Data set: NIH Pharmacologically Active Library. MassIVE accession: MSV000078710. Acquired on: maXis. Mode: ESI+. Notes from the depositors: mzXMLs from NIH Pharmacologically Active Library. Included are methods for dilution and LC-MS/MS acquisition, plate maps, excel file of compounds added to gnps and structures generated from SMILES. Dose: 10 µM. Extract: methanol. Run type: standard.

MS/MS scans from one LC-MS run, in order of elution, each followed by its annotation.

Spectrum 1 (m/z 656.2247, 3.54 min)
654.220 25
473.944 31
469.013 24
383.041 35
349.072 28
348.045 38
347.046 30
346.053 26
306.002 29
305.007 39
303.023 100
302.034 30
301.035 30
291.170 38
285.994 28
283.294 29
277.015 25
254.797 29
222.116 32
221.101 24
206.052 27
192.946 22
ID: C13H14ClN7O, seen as [2M+NH4]+; assigned to Benzamil, N=C(NCc1ccccc1)NC(=O)c1nc(Cl)c(N)nc1N. Another ion of the same compound would help confirm this. Confidence 0.93.
Fragment ions: 469.013 = C16H7Cl2N12O2+ (C10H25N3 lost); 285.994 = C14H6Cl2N3+

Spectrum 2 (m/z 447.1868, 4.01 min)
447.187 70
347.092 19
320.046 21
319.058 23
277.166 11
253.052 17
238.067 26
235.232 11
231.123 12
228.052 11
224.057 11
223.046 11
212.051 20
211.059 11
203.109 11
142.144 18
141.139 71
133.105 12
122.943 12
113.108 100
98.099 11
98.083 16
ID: C22H30N4O2S2, seen as [M+H]+; assigned to Thioproperazine, CN1CCN(CCCN2c3ccccc3Sc3ccc(S(=O)(=O)N(C)C)cc32)CC1. Class: Benzothiazines. Confidence 1.00.
Fragment ions: 447.187 = C22H31N4O2S2+ (precursor); 319.058 = C15H15N2O2S2+ (C7H16N2 lost); 253.052 = C13H9N4S+ (C9H22O2S lost); 228.052 = C10H14NOS2+; 224.057 = C11H14NS2+; 203.109 = C10H19O2S+; 141.139 = C8H17N2+; 133.105 = C7H17S+; 113.108 = C6H13N2+
Structure candidates for C22H30N4O2S2 [M+H]+, most likely first: Thioproperazine, CN1CCN(CCCN2c3ccccc3Sc3ccc(S(=O)(=O)N(C)C)cc32)CC1, p=1.00; none of these, p=0.00

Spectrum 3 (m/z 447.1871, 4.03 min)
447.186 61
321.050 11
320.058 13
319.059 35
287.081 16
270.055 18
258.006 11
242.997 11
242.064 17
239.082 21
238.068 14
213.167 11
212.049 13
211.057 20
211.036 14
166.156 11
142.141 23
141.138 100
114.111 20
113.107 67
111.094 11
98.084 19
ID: C22H30N4O2S2, seen as [M+H]+; assigned to Thioproperazine, CN1CCN(CCCN2c3ccccc3Sc3ccc(S(=O)(=O)N(C)C)cc32)CC1. Class: Benzothiazines. Confidence 1.00.
Fragment ions: 447.186 = C22H31N4O2S2+ (precursor); 321.050 = C13H13N4O2S2+ (C9H18 lost); 319.059 = C15H15N2O2S2+ (C7H16N2 lost); 287.081 = C15H15N2O2S+ (C7H16N2S lost); 270.055 = C15H12NO2S+ (C7H19N3S lost); 258.006 = C13H8NOS2+ (C9H23N3O lost); 213.167 = C13H25S+; 211.036 = C9H11N2S2+; 141.138 = C8H17N2+; 113.107 = C6H13N2+
Structure candidates for C22H30N4O2S2 [M+H]+, most likely first: Thioproperazine, CN1CCN(CCCN2c3ccccc3Sc3ccc(S(=O)(=O)N(C)C)cc32)CC1, p=1.00; none of these, p=0.00

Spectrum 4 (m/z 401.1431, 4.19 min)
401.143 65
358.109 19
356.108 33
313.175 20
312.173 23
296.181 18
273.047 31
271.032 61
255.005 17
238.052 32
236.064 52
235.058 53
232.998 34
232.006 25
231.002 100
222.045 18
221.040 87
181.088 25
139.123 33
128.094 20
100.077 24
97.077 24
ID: C22H25ClN2OS, seen as [M+H]+; assigned to Zuclopenthixol, OCCN1CCN(CCC=C2c3ccccc3Sc3ccc(Cl)cc32)CC1. Class: Benzothiazepines. Confidence 0.91.
Fragment ions: 401.143 = C22H26ClN2OS+ (precursor); 313.175 = C19H25N2S+ (C3HClO lost); 273.047 = C16H14ClS+ (C6H12N2O lost); 271.032 = C16H12ClS+ (C6H14N2O lost); 255.005 = C15H8ClS+ (C7H18N2O lost); 235.058 = C16H11S+ (C6H15ClN2O lost); 231.002 = C13H8ClS+ (C9H18N2O lost); 221.040 = C15H9S+ (C7H17ClN2O lost); 139.123 = C8H15N2+; 100.077 = C5H10NO+; 97.077 = C5H9N2+
Structure candidates for C22H25ClN2OS [M+H]+, most likely first: Zuclopenthixol, OCCN1CCN(CCC=C2c3ccccc3Sc3ccc(Cl)cc32)CC1, p=0.91; none of these, p=0.09

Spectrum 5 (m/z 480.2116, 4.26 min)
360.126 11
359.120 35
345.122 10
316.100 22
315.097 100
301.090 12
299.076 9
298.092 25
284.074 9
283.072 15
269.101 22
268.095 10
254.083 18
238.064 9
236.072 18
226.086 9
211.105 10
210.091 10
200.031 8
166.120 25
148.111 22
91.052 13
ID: C26H29N3O6, seen as [M+H]+; assigned to Nicardipine, COC(=O)C1=C(C)NC(C)=C(C(=O)OCCN(C)Cc2ccccc2)C1c1cccc([N+](=O)[O-])c1. Confidence 0.99.
Fragment ions: 359.120 = C18H19N2O6+ (C8H11N lost); 345.122 = C21H17N2O3+ (C5H13NO3 lost); 283.072 = C15H11N2O4+ (C11H19NO2 lost); 269.101 = C13H17O6+; 268.095 = C16H14NO3+; 236.072 = C15H10NO2+; 226.086 = C14H12NO2+; 210.091 = C14H12NO+; 166.120 = C5H16N3O3+; 148.111 = C10H14N+; 91.052 = C2H7N2O2+
Structure candidates for C26H29N3O6 [M+H]+, most likely first: Nicardipine, COC(=O)C1=C(C)NC(C)=C(C(=O)OCCN(C)Cc2ccccc2)C1c1cccc([N+](=O)[O-])c1, p=0.99; none of these, p=0.01
